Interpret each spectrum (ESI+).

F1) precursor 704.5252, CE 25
86.0972 3
144.8862 1
184.0740 100 C5H15NO4P+
184.1009 1
186.0788 1
229.1360 1
355.0751 1
523.8928 1
598.4440 1
704.5261 6 C38H75NO8P+ precursor
-> PC 30:1, C38H74NO8P, [M+H]+; phosphatidylcholine by its class-specific fragments. It comes off at 468 s.

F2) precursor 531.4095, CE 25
77.0063 3
83.0863 4 C6H11+
85.1020 13 C6H13+
89.0066 1
97.1020 10 C7H13+
99.1178 2
105.0013 100 C3H5O2S+
107.0169 1
111.1176 8 C8H15+
123.0116 9 C3H7O3S+
125.1330 2
126.0668 1
146.0278 1
147.0483 2
156.1472 1
169.1964 2
177.0223 2
273.1883 4
291.1994 3
345.2109 15 C18H33O4S+
531.4062 4 C30H59O5S+ precursor
-> Likely formula C30H58O5S ([M+H]+, ion C30H59O5S+). Likely class: Carboxylic acids and derivatives. Estimated probability 0.98. It comes off at 477 s.
Ranked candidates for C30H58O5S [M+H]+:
  Didodecyl 3,3'-sulphinylbispropionate, CCCCCCCCCCCCOC(=O)CC[S+]([O-])CCC(=O)OCCCCCCCCCCCC (0.44)
  CCCCCCCCCCCCOC(=O)CCSCCC(=O)OCCCCCCC(O)CCCCC (0.04)
  CCCCCCCCCCCCOC(=O)CCSCC(O)C(=O)OCCCCCCCCCCCC (0.03)
  CCCCCCCCCCCCOC(=O)CCSCCC(=O)OCCCCCCCCCCCCO (in silico) (0.03)
  something else (0.46)

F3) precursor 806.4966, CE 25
86.0973 5 C5H12N+
110.0220 2
120.9669 9
125.0004 2
184.0740 100
185.0775 9
186.0784 4
207.9989 55 C3H8NNaO6P+
313.2739 4
599.5056 7 C37H68NaO4+
621.4883 19
719.4633 3
806.4975 8 C42H74NNaO10P+ precursor
-> The ion is C42H74NNaO10P+. Likely class: Glycerophospholipids. This ion alone may not settle the call. Estimated probability 0.97. It comes off at 484 s.

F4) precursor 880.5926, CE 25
81.0708 3
83.0864 2
86.0970 6 C5H12N+
95.0862 6 C7H11+
97.1019 2
109.1019 3
123.1174 3
137.1336 2
184.0741 71 C5H15NO4P+
220.1186 2
239.2374 3
263.2387 3
286.9645 2
286.9913 81
287.9951 15
305.0021 5
313.2758 5 C19H37O3+
344.9725 2
346.7466 2
390.4794 2
526.3312 5
575.5059 100 C37H67O4+
575.6125 2
577.5217 2
578.5243 2
579.5359 9
603.5219 3
605.5560 2
607.5642 6
624.2559 2
625.9029 2
-> phosphatidylcholine; PC 44:11; C52H82NO8P; [M+H]+. It comes off at 486 s.

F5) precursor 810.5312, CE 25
79.0554 3
81.0709 6 C6H9+
83.0864 4
86.0974 5
91.0552 5 C7H7+
93.0707 3
95.0863 9 C7H11+
97.1023 4 C7H13+
105.0708 3
107.0865 3
109.1020 5 C8H13+
119.0865 6 C9H11+
120.9668 3
121.1022 4
125.0007 2
131.0860 3
133.1019 4 C10H13+
135.1173 4
149.1329 3
164.0093 6
175.1495 2
184.0743 78
185.0780 15
186.0788 9
203.1811 5 C15H23+
222.0901 3
265.2535 4
269.2275 2
339.2907 45 C21H39O3+
361.2763 2
374.2702 3
393.3007 3
625.5219 100
625.6422 2
669.4866 14
767.4633 4
-> PS 38:5, C44H76NO10P, [M+H]+; phosphatidylserine by its class-specific fragments. It comes off at 488 s.

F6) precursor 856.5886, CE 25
86.0974 6 C5H12N+
125.0006 3
184.0742 100 C5H15NO4P+
502.3310 2
810.4814 1
856.5977 5 C50H83NO8P+ precursor
-> phosphatidylcholine; PC 42:9; C50H82NO8P; [M+H]+. It comes off at 491 s.

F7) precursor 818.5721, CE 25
86.0974 6 C5H12N+
125.0005 3
162.9566 2
184.0742 100 C5H15NO4P+
502.3292 1
526.3292 2
645.4865 1
759.4393 3
818.5759 5 C47H81NO8P+ precursor
-> The ion is C47H81NO8P+. Likely class: Glycerophospholipids. Estimated probability 0.94. It comes off at 492 s.

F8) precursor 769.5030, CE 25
81.0706 2
88.1130 1
95.0861 2
176.9934 2
184.0738 5
195.0039 100 C3H9NaO6P+
575.5068 14
597.4888 12
615.4996 1
769.5023 19 C40H75NaO10P+ precursor
-> Likely formula C40H75O10P ([M+Na]+, ion C40H75NaO10P+). Likely class: Glycerophospholipids. Estimated probability 0.96. It comes off at 500 s.

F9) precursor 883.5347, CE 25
95.0864 2
184.0742 6
203.0544 2
265.0091 3
283.0201 100 C6H13NaO9P+
415.2257 1
575.5030 2
601.4175 1
601.5222 17
623.5047 12
641.5225 1
883.5347 24 C45H81NaO13P+ precursor
-> Likely formula C45H81O13P ([M+Na]+, ion C45H81NaO13P+). Likely class: Glycerophospholipids. Estimated probability 0.97. It comes off at 501 s.

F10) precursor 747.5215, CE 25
79.0550 1
81.0708 8 C6H9+
83.0864 3
85.1021 3
93.0707 1
95.0865 9 C7H11+
97.1021 3
107.0868 1
109.1021 5 C8H13+
123.1175 4
135.1170 1
137.1331 2
155.0114 2
175.1496 1
184.0746 2
232.9128 1
239.2391 4 C16H31O+
245.2272 1
263.2384 4 C18H31O+
313.2748 3
337.2759 5 C21H37O3+
437.0184 1
460.6800 1
575.5059 100 C37H67O4+
575.5862 1
575.6126 2
-> Likely formula C40H75O10P ([M+H]+, ion C40H76O10P+). Likely class: Glycerophospholipids. Estimated probability 0.95. It comes off at 502 s.

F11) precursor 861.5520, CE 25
79.0553 2
81.0707 5 C6H9+
83.0865 3
85.1020 3
93.0708 5 C7H9+
95.0864 8 C7H11+
97.1022 2
105.0708 2
107.0866 3
109.1022 5 C8H13+
113.1329 1
119.0857 1
121.1018 2
123.1177 3
131.0868 2
135.1175 1
149.1336 1
161.1328 1
163.1485 2
177.1642 1
184.0744 3
197.1867 1
230.0598 1
239.2384 3
255.7228 1
271.2424 1
289.2551 2
313.2734 6
345.2794 2
420.2929 1
601.5219 100 C39H69O4+
620.4871 1
793.4902 3
803.5394 2
-> Likely formula C45H81O13P ([M+H]+, ion C45H82O13P+). Likely class: Glycerophospholipids. Estimated probability 0.96. It comes off at 503 s.

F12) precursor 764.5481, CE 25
79.0553 4
81.0710 7 C6H9+
93.0709 3
95.0863 5 C7H11+
102.1289 6 C6H16N+
105.0709 3
109.1021 5 C8H13+
117.0702 3
123.1174 3
156.1882 3
184.0746 10
288.8707 3
337.2746 18
575.5059 100 C37H67O4+
575.5828 2
575.6096 3
616.6538 3
623.5060 50 C34H72O7P+
715.6722 3
-> PG 34:2, C40H75O10P, [M+NH4]+; phosphatidylglycerol (or its isomer BMP) by its class-specific fragments. Sum composition; the individual chains are not resolved. It comes off at 506 s.

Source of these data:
Organism or sample type: Mus musculus
Instrument: Thermo Q Exactive Plus Orbitrap
Run details: material: liver; time: 16 weeks; treatment: high-fat diet; genotype: wild type; method: positive mode, reversed phase C18; chromatography: Reversed phase; ACQUITY UPLC CSH C18 (100 x 2.1mm,1.7um)
Data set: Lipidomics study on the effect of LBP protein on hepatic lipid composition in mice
